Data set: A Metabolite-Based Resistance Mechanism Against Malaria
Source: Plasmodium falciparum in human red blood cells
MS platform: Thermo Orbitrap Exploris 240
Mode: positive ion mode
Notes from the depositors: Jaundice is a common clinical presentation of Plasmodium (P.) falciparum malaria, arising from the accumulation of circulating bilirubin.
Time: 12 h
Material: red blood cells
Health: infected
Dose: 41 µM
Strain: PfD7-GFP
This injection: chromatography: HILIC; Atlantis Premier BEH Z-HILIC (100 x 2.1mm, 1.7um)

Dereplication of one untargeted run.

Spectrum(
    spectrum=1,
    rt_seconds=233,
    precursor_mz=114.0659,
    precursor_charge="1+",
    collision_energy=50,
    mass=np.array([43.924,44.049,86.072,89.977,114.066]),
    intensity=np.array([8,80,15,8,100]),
    assignment=["","C2H6N+ (loss of C2H2N2O)","C3H8N3+ (loss of CO)","","precursor"]
)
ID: Ion C4H8N3O+, likely [M+H]+ of C4H7N3O; structure open. (p = 0.90).
Ranked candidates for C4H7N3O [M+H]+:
  Creatinine, CN1CC(=O)NC1=N, p=0.34
  none of these, p=0.66

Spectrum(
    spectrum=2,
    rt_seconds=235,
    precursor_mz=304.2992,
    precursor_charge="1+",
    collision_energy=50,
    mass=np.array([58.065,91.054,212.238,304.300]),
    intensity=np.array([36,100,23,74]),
    assignment=["C3H8N+","C7H7+","C14H30N+ (loss of C7H8)","precursor"]
)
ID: Ion formula C21H38N+; adduct and structure open. Likely class: Benzene and substituted derivatives. (p = 1.00)

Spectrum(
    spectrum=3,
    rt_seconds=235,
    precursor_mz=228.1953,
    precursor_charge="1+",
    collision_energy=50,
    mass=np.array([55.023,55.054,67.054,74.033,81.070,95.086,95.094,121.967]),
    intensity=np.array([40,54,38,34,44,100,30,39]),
    assignment=["","C4H7+ (loss of C9H19NO2)","C5H7+ (loss of C8H19NO2)","","C6H9+ (loss of C7H17NO2)","C7H11+ (loss of C6H15NO2)","",""]
)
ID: Ion formula C13H26NO2+; adduct and structure open. (p = 1.00)

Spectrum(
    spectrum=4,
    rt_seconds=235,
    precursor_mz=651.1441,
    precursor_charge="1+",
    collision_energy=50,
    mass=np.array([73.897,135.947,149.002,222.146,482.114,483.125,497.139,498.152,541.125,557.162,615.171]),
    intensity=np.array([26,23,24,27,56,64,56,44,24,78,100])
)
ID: Unassigned.

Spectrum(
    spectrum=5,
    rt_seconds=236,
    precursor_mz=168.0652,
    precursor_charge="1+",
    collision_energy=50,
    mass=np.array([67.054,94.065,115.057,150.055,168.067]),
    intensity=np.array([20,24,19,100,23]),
    assignment=["C5H7+ (loss of C3H3NO3)","C6H8N+ (loss of C2H2O3)","","C8H8NO2+ (loss of H2O)","precursor"]
)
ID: Ion C8H10NO3+, likely [M+H]+ of C8H9NO3; structure open. (p = 1.00).
Ranked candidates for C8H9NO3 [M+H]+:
  Pyridoxal, Cc1ncc(CO)c(C=O)c1O, p=0.15
  4,6-dimethyl-2-oxo-1H-pyridine-3-carboxylic acid, Cc1cc(C)c(C(=O)O)c(=O)[nH]1, p=0.13
  none of these, p=0.72

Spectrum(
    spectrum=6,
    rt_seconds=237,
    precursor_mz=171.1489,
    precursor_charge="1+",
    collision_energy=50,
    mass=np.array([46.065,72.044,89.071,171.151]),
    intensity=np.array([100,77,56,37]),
    assignment=["C2H8N+ (loss of C7H11NO)","C3H6NO+ (loss of C6H13N)","C3H9N2O+ (loss of C6H10)",""]
)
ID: 3-Cyclohexyl-1,1-dimethylurea, CN(C)C(=O)NC1CCCCC1; C9H18N2O, [M+H]+. No standard was run. Likely class: Organic carbonic acids and derivatives. (p = 0.90).
Ranked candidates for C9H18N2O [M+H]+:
  3-Cyclohexyl-1,1-dimethylurea, CN(C)C(=O)NC1CCCCC1, p=0.90
  none of these, p=0.10

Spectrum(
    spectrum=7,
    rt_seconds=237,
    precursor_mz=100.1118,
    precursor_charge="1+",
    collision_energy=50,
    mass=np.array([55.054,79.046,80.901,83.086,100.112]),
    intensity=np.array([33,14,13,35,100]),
    assignment=["C4H7+ (loss of C2H7N)","","","C6H11+ (loss of NH3)","precursor"]
)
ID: Ion formula C6H14N+; adduct and structure open. (p = 1.00)

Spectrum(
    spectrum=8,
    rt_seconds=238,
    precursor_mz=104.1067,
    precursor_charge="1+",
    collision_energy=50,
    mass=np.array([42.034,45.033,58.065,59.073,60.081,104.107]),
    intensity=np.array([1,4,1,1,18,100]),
    assignment=["","C2H5O+ (loss of C3H9N)","C3H8N+ dimethyliminium","","C3H10N+ protonated trimethylamine","precursor"]
)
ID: [M]+ of Choline (C5H14NO); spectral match. C[N+](C)(C)CCO. Belongs to Organonitrogen compounds.

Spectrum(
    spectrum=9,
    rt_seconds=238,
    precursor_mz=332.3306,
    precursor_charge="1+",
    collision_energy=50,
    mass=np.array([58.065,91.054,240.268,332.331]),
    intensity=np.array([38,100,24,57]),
    assignment=["C3H8N+","C7H7+","C16H34N+ (loss of C7H8)","precursor"]
)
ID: Ion formula C23H42N+; adduct and structure open. Likely class: Benzene and substituted derivatives. (p = 1.00)

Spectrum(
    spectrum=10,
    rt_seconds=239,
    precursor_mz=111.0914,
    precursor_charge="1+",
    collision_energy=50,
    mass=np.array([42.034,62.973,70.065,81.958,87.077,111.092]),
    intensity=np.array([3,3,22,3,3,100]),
    assignment=["C2H4N+ (loss of C4H7N)","","C4H8N+ (loss of C2H3N)","","","precursor"]
)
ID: Ion formula C6H11N2+; adduct and structure open. (p = 0.99)

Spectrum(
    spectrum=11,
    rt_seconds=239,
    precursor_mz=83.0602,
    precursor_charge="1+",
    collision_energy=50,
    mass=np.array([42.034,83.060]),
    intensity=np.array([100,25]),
    assignment=["C2H4N+ (loss of C2H3N)","precursor"]
)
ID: Ion formula C4H7N2+; adduct and structure open. (p = 1.00)

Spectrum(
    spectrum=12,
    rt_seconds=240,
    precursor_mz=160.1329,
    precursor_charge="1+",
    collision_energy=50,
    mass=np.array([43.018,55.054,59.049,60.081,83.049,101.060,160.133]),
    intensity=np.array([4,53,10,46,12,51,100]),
    assignment=["C2H3O+ (loss of C6H15NO)","C4H7+ (loss of C4H11NO2)","C3H7O+ (loss of C5H11NO)","C3H10N+ (loss of C5H8O2)","C5H7O+ (loss of C3H11NO)","C5H9O2+ (loss of C3H9N)","precursor"]
)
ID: Ion formula C8H18NO2+; adduct and structure open. (p = 1.00)

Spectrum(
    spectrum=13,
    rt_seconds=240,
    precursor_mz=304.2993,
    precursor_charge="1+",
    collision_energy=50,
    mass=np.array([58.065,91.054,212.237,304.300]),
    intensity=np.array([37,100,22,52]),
    assignment=["C3H8N+","C7H7+","C14H30N+ (loss of C7H8)","precursor"]
)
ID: Ion formula C21H38N+; adduct and structure open. Likely class: Benzene and substituted derivatives. (p = 1.00)

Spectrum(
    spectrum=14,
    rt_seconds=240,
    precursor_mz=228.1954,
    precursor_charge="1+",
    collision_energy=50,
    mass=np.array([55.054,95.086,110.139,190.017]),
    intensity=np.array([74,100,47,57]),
    assignment=["C4H7+ (loss of C9H19NO2)","C7H11+ (loss of C6H15NO2)","",""]
)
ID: Ion formula C13H26NO2+; adduct and structure open. (p = 0.98)

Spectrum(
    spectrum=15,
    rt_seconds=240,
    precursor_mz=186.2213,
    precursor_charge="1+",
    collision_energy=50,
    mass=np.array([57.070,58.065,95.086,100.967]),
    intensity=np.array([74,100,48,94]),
    assignment=["C4H9+ (loss of C8H19N)","C3H8N+ (loss of C9H20)","",""]
)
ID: Ion formula C12H28N+; adduct and structure open. (p = 0.99)

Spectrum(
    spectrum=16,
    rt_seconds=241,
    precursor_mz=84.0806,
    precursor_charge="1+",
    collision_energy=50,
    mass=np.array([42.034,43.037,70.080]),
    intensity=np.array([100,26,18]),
    assignment=["C2H4N+ (loss of C3H6)","",""]
)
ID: Ion formula C5H10N+; adduct and structure open. May be an in-source fragment. (p = 1.00)

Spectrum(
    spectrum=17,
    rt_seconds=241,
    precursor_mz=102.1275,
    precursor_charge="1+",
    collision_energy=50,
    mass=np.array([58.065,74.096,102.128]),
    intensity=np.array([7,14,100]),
    assignment=["C3H8N+ (loss of C3H8)","C4H12N+ (loss of C2H4)","precursor"]
)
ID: Ion C6H16N+, likely [M+H]+ of C6H15N; structure open. Likely class: Organonitrogen compounds. (p = 0.91).
Ranked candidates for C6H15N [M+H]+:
  Triethylamine, CCN(CC)CC, p=0.45
  none of these, p=0.55

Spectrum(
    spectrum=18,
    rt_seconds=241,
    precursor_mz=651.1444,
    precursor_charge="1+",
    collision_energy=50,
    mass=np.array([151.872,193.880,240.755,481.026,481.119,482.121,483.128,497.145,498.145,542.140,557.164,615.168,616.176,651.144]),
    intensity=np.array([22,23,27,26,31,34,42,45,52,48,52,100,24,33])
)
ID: Unknown.
